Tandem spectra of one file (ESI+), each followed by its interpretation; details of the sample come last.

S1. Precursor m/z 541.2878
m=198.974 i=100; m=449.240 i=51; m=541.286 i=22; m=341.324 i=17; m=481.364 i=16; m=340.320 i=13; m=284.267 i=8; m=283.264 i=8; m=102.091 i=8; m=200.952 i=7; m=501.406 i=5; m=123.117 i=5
Unassigned. RT 7.4 min.

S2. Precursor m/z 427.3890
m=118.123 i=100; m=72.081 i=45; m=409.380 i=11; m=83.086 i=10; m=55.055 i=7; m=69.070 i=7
Tentative composition C25H51N2O3+. Confidence 0.76. RT 7.6 min.
Peak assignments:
  55.055: C4H7+
  69.070: C5H9+
  72.081: C4H10N+
  83.086: C6H11+
  118.123: C6H16NO+
  409.380: C25H49N2O2+ loss of H2O

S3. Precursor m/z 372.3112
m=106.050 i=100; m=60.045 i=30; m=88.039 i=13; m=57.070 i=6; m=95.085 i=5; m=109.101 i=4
The ion is C21H42NO4+. Likely class: Carboxylic acids and derivatives. Confidence 1.00. RT 7.7 min.
Peak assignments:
  57.070: C4H9+
  60.045: C2H6NO+
  88.039: C3H6NO2+
  95.085: C7H11+
  106.050: C3H8NO3+
  109.101: C8H13+

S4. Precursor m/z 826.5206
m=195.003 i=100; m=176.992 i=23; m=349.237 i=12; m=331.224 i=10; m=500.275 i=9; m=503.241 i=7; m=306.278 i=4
No confident match or formula. RT 7.9 min.

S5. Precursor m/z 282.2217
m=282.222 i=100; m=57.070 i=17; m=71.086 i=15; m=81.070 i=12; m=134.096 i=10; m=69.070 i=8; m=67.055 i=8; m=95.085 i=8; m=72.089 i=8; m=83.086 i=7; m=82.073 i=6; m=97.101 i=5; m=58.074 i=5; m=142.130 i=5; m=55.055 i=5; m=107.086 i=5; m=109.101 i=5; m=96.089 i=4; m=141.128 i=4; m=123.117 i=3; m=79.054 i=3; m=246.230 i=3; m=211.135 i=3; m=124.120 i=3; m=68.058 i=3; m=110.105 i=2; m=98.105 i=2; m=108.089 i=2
The ion is C20H28N+. Confidence 0.99. RT 8.2 min.
Peak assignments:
  55.055: C4H7+
  57.070: C4H9+
  67.055: C5H7+
  69.070: C5H9+
  71.086: C5H11+
  79.054: C6H7+
  81.070: C6H9+
  83.086: C6H11+ loss of C14H17N
  95.085: C7H11+ loss of C13H17N
  97.101: C7H13+ loss of C13H15N
  107.086: C8H11+ loss of C12H17N
  109.101: C8H13+ loss of C12H15N
  123.117: C9H15+ loss of C11H13N
  134.096: C9H12N+ loss of C11H16
  211.135: C15H17N+•
  282.222: precursor

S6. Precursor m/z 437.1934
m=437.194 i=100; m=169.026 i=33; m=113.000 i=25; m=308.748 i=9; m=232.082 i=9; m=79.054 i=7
The ion is C24H30NaO6+. Confidence 0.93. RT 8.7 min.
Peak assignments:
  79.054: C6H7+
  169.026: C9H6NaO2+
  437.194: precursor

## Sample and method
Source given for the study: environmental samples
MS platform: Q Exactive
Method: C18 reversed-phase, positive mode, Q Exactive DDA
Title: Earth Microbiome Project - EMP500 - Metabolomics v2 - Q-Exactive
